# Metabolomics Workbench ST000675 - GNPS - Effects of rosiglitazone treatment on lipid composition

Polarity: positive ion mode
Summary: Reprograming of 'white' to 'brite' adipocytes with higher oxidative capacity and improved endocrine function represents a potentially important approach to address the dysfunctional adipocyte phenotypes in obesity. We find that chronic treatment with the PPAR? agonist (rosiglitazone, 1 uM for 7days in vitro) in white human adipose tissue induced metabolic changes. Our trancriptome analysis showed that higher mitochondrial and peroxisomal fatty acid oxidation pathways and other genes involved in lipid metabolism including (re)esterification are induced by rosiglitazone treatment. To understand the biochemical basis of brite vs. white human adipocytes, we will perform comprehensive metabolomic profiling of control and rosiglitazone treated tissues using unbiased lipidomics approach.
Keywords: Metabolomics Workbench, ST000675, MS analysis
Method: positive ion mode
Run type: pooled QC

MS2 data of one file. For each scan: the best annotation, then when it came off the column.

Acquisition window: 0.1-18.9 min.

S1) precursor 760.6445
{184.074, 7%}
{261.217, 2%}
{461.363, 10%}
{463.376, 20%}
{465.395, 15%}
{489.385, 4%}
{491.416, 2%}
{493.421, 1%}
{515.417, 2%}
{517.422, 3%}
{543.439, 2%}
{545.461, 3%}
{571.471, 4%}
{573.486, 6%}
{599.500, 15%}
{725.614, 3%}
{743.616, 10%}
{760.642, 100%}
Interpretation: Lipid: TG 44:4 (C47H82O6, [M+NH4]+). Observed at 9.04 min.
Fragment ions: 760.642 C47H86NO6+ precursor | 743.616 C47H83O6+ (loss of NH3) | 725.614 C47H81O5+ (loss of H2O + NH3) | 573.486 C37H65O4+ (loss of C10H21NO2) | 571.471 C37H63O4+ (loss of C10H23NO2) | 545.461 C35H61O4+ | 543.439 C35H59O4+ | 489.385 C30H51NO4+• | 465.395 C29H53O4+ | 463.376 C29H51O4+ | 461.363 C29H49O4+

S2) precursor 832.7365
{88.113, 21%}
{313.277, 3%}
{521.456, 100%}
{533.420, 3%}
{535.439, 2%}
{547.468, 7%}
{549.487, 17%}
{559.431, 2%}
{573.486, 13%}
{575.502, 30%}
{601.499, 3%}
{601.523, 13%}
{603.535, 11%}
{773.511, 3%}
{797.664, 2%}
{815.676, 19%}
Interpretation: Ion formula C52H98NO6+; adduct and structure open. Observed at 9.33 min.
Fragment ions: 603.535 C39H71O4+ | 601.523 C39H69O4+ | 575.502 C37H67O4+ | 573.486 C37H65O4+ | 549.487 C35H65O4+ | 521.456 C33H61O4+

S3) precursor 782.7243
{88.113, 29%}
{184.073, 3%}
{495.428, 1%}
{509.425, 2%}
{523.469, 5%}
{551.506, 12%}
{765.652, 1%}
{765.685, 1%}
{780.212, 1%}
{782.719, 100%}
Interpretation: Ion formula C48H96NO6+; adduct and structure open. Observed at 9.42 min.
Fragment ions: 782.719 C48H96NO6+ precursor | 551.506 C35H67O4+ | 184.073 C9H12O4+•

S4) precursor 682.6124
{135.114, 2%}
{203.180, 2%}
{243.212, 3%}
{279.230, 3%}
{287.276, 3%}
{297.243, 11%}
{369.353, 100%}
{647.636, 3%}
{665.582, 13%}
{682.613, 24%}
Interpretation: [M+NH4]+ of CE 18:2;O, C45H76O3. Observed at 9.62 min.
Fragment ions: 682.613 C45H80NO3+ precursor | 369.353 C27H45+ | 297.243 C18H33O3+

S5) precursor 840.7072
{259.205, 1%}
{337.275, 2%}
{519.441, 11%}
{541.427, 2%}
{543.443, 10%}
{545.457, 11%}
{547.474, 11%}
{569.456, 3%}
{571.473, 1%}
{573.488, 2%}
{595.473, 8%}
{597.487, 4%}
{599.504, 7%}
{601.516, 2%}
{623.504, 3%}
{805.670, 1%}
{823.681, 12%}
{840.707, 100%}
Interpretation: [M+NH4]+ of TG 50:6, C53H90O6 (rule-based lipid annotation). Observed at 9.54 min.
Fragment ions: 840.707 C53H94NO6+ precursor | 823.681 C53H91O6+ (loss of NH3) | 805.670 C53H89O5+ (loss of H2O + NH3) | 623.504 C41H67O4+ | 601.516 C39H69O4+ | 599.504 C39H67O4+ | 597.487 C39H65O4+ | 595.473 C39H63O4+ | 573.488 C37H65O4+ | 571.473 C37H63O4+ | 569.456 C37H61O4+ | 547.474 C35H63O4+ | 545.457 C35H61O4+ | 543.443 C35H59O4+ | 541.427 C35H57O4+ | 519.441 C33H59O4+ | 337.275 C21H37O3+ | 259.205 C18H27O+

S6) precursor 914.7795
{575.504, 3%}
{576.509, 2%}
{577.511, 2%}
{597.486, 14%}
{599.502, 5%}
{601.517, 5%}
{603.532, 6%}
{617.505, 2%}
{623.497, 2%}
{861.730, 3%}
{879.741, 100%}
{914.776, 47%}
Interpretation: Likely formula C57H100O7 ([M+NH4]+, ion C57H104NO7+). Observed at 9.13 min.
Fragment ions: 914.776 C57H104NO7+ precursor | 879.741 C57H99O6+ (loss of H2O + NH3) | 603.532 C39H71O4+ | 601.517 C39H69O4+ | 599.502 C39H67O4+ | 597.486 C39H65O4+

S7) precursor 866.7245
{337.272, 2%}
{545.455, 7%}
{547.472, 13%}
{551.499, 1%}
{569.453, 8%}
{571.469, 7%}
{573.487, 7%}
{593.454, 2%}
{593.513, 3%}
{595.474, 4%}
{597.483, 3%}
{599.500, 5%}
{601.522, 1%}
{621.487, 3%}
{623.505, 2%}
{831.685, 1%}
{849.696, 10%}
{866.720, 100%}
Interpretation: triacylglycerol; TG 52:7; C55H92O6; [M+NH4]+. Only the total of carbons and double bonds is known. Observed at 9.64 min.
Fragment ions: 866.720 C55H96NO6+ precursor | 849.696 C55H93O6+ (loss of NH3) | 831.685 C55H91O5+ (loss of H2O + NH3) | 623.505 C41H67O4+ | 621.487 C41H65O4+ | 601.522 C39H69O4+ | 595.474 C39H63O4+ | 593.513 C37H69O5+ | 593.454 C39H61O4+ | 573.487 C37H65O4+ | 547.472 C35H63O4+ | 545.455 C35H61O4+

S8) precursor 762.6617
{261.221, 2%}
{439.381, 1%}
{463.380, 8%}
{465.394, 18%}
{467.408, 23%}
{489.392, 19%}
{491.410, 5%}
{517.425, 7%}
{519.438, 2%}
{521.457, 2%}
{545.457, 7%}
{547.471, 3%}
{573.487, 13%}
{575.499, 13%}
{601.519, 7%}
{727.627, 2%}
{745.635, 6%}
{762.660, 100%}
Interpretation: Level 3: TG 44:3 | C47H84O6 | [M+NH4]+. Only the total of carbons and double bonds is known. Observed at 9.32 min.
Fragment ions: 762.660 C47H88NO6+ precursor | 745.635 C47H85O6+ (loss of NH3) | 727.627 C47H83O5+ (loss of H2O + NH3) | 601.519 C39H69O4+ (loss of C8H19NO2) | 573.487 C37H65O4+ (loss of C10H23NO2) | 547.471 C35H63O4+ | 545.457 C35H61O4+ | 521.457 C33H61O4+ | 517.425 C33H57O4+ | 491.410 C31H55O4+ | 489.392 C31H53O4+ | 467.408 C29H55O4+ | 465.394 C29H53O4+ | 463.380 C29H51O4+ | 439.381 C27H51O4+ | 261.221 C18H29O+

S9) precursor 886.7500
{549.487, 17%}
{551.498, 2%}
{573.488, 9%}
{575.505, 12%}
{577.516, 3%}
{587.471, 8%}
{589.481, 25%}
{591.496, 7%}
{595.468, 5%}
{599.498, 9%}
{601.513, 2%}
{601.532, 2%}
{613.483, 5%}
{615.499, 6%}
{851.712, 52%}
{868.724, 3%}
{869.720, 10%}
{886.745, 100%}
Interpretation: Best ion formula, uncertain: C55H100NO7+. Observed at 9.04 min.
Fragment ions: 886.745 C55H100NO7+ precursor | 869.720 C55H97O7+ (loss of NH3) | 851.712 C55H95O6+ (loss of H2O + NH3) | 615.499 C39H67O5+ | 613.483 C39H65O5+ | 591.496 C37H67O5+ | 589.481 C37H65O5+ | 587.471 C37H63O5+ | 575.505 C37H67O4+ | 573.488 C37H65O4+ | 549.487 C35H65O4+

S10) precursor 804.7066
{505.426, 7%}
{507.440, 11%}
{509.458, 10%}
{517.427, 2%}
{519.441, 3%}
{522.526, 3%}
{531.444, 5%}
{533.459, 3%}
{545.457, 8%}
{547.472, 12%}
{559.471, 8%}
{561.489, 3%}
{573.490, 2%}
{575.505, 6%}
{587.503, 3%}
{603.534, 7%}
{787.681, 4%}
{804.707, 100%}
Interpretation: Ion formula C50H94NO6+; adduct and structure open. Observed at 9.78 min.
Fragment ions: 804.707 C50H94NO6+ precursor | 787.681 C50H91O6+ (loss of NH3) | 603.534 C39H71O4+ | 587.503 C38H67O4+ | 575.505 C37H67O4+ | 573.490 C37H65O4+ | 561.489 C36H65O4+ | 559.471 C36H63O4+ | 547.472 C35H63O4+ | 545.457 C35H61O4+ | 533.459 C34H61O4+ | 531.444 C34H59O4+ | 522.526 C34H68NO2+ | 519.441 C33H59O4+ | 517.427 C33H57O4+ | 509.458 C32H61O4+ | 507.440 C32H59O4+ | 505.426 C32H57O4+

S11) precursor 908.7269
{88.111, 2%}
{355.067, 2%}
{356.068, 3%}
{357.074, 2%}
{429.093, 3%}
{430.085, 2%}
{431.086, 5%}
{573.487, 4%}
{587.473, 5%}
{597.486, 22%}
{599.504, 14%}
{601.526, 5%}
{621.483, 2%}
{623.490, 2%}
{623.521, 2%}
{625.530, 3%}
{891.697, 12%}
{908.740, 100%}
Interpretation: Ion formula C57H98NO7+; adduct and structure open. Observed at 9.39 min.
Fragment ions: 908.740 C57H98NO7+ precursor | 623.490 C37H67O7+ | 599.504 C39H67O4+ | 597.486 C39H65O4+ | 573.487 C37H65O4+

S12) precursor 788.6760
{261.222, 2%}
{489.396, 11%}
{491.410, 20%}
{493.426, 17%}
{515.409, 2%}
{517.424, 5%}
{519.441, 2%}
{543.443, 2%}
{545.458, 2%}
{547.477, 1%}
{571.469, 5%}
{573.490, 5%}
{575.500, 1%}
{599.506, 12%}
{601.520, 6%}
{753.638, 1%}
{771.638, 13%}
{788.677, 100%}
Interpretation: Ion formula C49H90NO6+; adduct and structure open. Class: Glycerolipids. Observed at 9.37 min.
Fragment ions: 788.677 C49H90NO6+ precursor | 753.638 C49H85O5+ (loss of H2O + NH3) | 601.520 C39H69O4+ (loss of C10H21NO2) | 599.506 C39H67O4+ (loss of C10H23NO2) | 573.490 C37H65O4+ | 547.477 C35H63O4+ | 545.458 C35H61O4+ | 543.443 C35H59O4+ | 519.441 C33H59O4+ | 517.424 C33H57O4+ | 515.409 C33H55O4+ | 493.426 C31H57O4+ | 491.410 C31H55O4+ | 489.396 C31H53O4+ | 261.222 C18H29O+

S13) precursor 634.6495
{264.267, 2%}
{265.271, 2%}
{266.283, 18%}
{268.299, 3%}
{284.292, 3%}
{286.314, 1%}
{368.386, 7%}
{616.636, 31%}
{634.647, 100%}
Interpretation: Ion formula C42H84NO2+; adduct and structure open. Observed at 8.94 min.
Structure candidates for C42H83NO2 [M+H]+, most likely first: N-[(E,2S,3R)-3-hydroxyoctadec-4-en-2-yl]tetracosanamide, CCCCCCCCCCCCCC=CC(O)C(C)NC(=O)CCCCCCCCCCCCCCCCCCCCCCC (30%) | other (70%)
Fragment ions: 634.647 C42H84NO2+ precursor | 616.636 C42H82NO+ (loss of H2O) | 268.299 C18H38N+ | 266.283 C18H36N+

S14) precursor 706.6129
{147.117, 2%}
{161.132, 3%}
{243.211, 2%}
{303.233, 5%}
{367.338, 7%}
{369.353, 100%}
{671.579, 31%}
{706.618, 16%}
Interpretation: [M+NH4]+ of CE 20:4;O, C47H76O3. Observed at 9.21 min.
Fragment ions: 706.618 C47H80NO3+ precursor | 671.579 C47H75O2+ (loss of H2O + NH3) | 369.353 C27H45+ | 367.338 C27H43+ | 303.233 C20H31O2+

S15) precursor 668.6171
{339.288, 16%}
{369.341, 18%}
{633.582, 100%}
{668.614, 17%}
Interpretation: Likely formula C41H78O5 ([M+NH4]+, ion C41H82NO5+). Observed at 8.91 min.
Fragment ions: 668.614 C41H82NO5+ precursor | 633.582 C41H77O4+ (loss of H2O + NH3) | 339.288 C21H39O3+

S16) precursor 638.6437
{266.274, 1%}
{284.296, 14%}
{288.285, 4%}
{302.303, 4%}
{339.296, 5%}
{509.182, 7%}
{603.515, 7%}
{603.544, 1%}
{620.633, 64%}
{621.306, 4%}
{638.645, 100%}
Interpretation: Likely formula C41H83NO3 ([M+H]+, ion C41H84NO3+). Observed at 8.86 min.
Fragment ions: 638.645 C41H84NO3+ precursor | 620.633 C41H82NO2+ (loss of H2O) | 284.296 C18H38NO+

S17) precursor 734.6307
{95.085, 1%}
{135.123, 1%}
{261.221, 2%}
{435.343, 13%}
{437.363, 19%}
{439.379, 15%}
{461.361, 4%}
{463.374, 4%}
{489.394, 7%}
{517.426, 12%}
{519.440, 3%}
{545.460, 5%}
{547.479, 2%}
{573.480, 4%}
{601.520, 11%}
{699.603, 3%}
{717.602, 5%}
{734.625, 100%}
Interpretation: Ion formula C45H84NO6+; adduct and structure open. Observed at 8.94 min.
Fragment ions: 734.625 C45H84NO6+ precursor | 717.602 C45H81O6+ (loss of NH3) | 601.520 C39H69O4+ (loss of C6H15NO2) | 573.480 C36H63NO4+• | 545.460 C35H61O4+ (loss of C10H23NO2) | 519.440 C33H59O4+ | 517.426 C33H57O4+ | 489.394 C31H53O4+ | 461.361 C29H49O4+ | 439.379 C27H51O4+ | 437.363 C27H49O4+ | 261.221 C18H29O+ | 95.085 C7H11+

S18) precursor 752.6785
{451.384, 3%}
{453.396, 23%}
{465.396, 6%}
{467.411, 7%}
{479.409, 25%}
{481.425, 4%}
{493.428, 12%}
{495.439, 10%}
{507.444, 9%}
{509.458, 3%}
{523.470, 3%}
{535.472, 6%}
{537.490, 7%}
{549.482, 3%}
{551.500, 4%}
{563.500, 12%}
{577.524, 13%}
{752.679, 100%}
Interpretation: Lipid: TG 43:1 (C46H86O6, [M+NH4]+). Only the total of carbons and double bonds is known. Observed at 9.66 min.
Fragment ions: 752.679 C46H90NO6+ precursor | 577.524 C37H69O4+ (loss of C9H21NO2) | 537.490 C34H65O4+ | 535.472 C34H63O4+ | 523.470 C33H63O4+ | 509.458 C32H61O4+ | 507.444 C32H59O4+ | 495.439 C31H59O4+ | 493.428 C31H57O4+ | 481.425 C30H57O4+ | 479.409 C30H55O4+ | 467.411 C29H55O4+ | 465.396 C29H53O4+ | 453.396 C28H53O4+

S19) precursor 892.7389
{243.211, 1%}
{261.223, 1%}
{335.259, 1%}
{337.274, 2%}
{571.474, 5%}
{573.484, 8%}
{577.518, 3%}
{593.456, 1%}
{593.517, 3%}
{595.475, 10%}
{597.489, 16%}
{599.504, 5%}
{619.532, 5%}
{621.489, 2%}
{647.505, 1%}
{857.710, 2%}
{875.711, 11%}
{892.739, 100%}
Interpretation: [M+NH4]+ of TG 54:8, C57H94O6 (rule-based lipid annotation). Sum composition; the individual chains are not resolved. Observed at 9.68 min.
Fragment ions: 892.739 C57H98NO6+ precursor | 875.711 C57H95O6+ (loss of NH3) | 857.710 C57H93O5+ (loss of H2O + NH3) | 647.505 C43H67O4+ | 621.489 C41H65O4+ | 619.532 C39H71O5+ | 599.504 C39H67O4+ | 597.489 C39H65O4+ | 595.475 C39H63O4+ | 593.517 C37H69O5+ | 593.456 C39H61O4+ | 577.518 C37H69O4+ | 571.474 C37H63O4+ | 337.274 C21H37O3+ | 335.259 C21H35O3+ | 261.223 C18H29O+ | 243.211 C18H27+

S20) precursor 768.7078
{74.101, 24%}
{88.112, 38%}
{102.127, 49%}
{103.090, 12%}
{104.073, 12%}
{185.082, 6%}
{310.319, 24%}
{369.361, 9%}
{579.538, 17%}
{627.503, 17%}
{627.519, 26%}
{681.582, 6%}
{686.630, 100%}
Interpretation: Ion formula C47H94NO6+; adduct and structure open. Observed at 9.12 min.
Fragment ions: 686.630 C41H84NO6+ (loss of C6H10) | 579.538 C37H71O4+ (loss of C10H23NO2) | 185.082 C9H13O4+

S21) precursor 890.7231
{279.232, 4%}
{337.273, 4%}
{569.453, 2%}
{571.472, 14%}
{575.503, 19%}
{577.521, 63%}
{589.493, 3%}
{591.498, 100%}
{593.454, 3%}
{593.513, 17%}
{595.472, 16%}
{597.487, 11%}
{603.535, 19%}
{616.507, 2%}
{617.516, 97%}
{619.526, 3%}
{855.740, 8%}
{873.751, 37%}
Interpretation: Best ion formula, uncertain: C57H96NO6+. Observed at 9.48 min.
Fragment ions: 617.516 C39H69O5+ | 603.535 C39H71O4+ | 597.487 C39H65O4+ | 595.472 C39H63O4+ | 593.513 C37H69O5+ | 591.498 C37H67O5+ | 577.521 C37H69O4+ | 575.503 C37H67O4+ | 571.472 C37H63O4+

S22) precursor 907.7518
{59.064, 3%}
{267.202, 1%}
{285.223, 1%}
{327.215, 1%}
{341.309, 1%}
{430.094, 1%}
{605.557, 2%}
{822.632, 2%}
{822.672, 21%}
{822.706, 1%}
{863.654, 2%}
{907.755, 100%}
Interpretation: Ion formula C57H99N2O6+; adduct and structure open. This ion alone may not settle the call. Observed at 9.65 min.
Fragment ions: 907.755 C57H99N2O6+ precursor | 822.672 C56H88NO3+ (loss of CH11NO3)

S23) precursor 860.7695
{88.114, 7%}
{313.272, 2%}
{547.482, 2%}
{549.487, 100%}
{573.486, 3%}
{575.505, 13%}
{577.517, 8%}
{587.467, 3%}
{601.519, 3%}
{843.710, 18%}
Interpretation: Likely formula C54H98O6 ([M+NH4]+, ion C54H102NO6+). Class: Glycerolipids. Observed at 9.64 min.
Fragment ions: 577.517 C37H69O4+ | 575.505 C37H67O4+ | 549.487 C35H65O4+

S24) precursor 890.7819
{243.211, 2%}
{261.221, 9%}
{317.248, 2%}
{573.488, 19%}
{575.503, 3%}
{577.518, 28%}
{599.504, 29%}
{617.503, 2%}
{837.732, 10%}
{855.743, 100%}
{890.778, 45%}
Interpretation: Likely formula C55H100O7 ([M+NH4]+, ion C55H104NO7+). Observed at 9.27 min.
Fragment ions: 890.778 C55H104NO7+ precursor | 855.743 C55H99O6+ (loss of H2O + NH3) | 837.732 C55H97O5+ (loss of 2 H2O + NH3) | 577.518 C37H69O4+ | 573.488 C37H65O4+ | 261.221 C18H29O+

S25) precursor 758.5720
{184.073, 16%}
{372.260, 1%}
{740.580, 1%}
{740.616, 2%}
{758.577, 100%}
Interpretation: Likely formula C42H80NO8P ([M+H]+, ion C42H81NO8P+). Class: Glycerophospholipids. Observed at 9.63 min.
Fragment ions: 758.577 C42H81NO8P+ precursor | 184.073 C5H15NO4P+

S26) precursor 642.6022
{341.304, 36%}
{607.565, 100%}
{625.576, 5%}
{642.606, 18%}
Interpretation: [M+NH4]+ of DG 18:0_18:0, C39H76O5 (rule-based lipid annotation). Branching and the place of the chain on the backbone are not determined. Observed at 8.81 min.
Fragment ions: 642.606 C39H80NO5+ precursor | 625.576 C39H77O5+ (loss of NH3) | 607.565 C39H75O4+ (loss of H2O + NH3) | 341.304 C21H41O3+

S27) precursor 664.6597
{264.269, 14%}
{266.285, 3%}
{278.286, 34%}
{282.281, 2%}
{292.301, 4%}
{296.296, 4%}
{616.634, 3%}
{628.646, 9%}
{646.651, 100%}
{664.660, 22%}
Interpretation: Likely formula C43H85NO3 ([M+H]+, ion C43H86NO3+). Observed at 9.03 min.
Fragment ions: 664.660 C43H86NO3+ precursor | 646.651 C43H84NO2+ (loss of H2O) | 296.296 C19H38NO+ | 278.286 C19H36N+ | 264.269 C18H34N+

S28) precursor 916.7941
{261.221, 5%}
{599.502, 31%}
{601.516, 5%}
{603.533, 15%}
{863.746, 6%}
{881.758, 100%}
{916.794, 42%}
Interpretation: Best ion formula, uncertain: C57H106NO7+. Observed at 9.27 min.
Fragment ions: 916.794 C57H106NO7+ precursor | 881.758 C57H101O6+ (loss of H2O + NH3) | 863.746 C57H99O5+ (loss of 2 H2O + NH3) | 603.533 C39H71O4+ | 599.502 C39H67O4+ | 261.221 C18H29O+
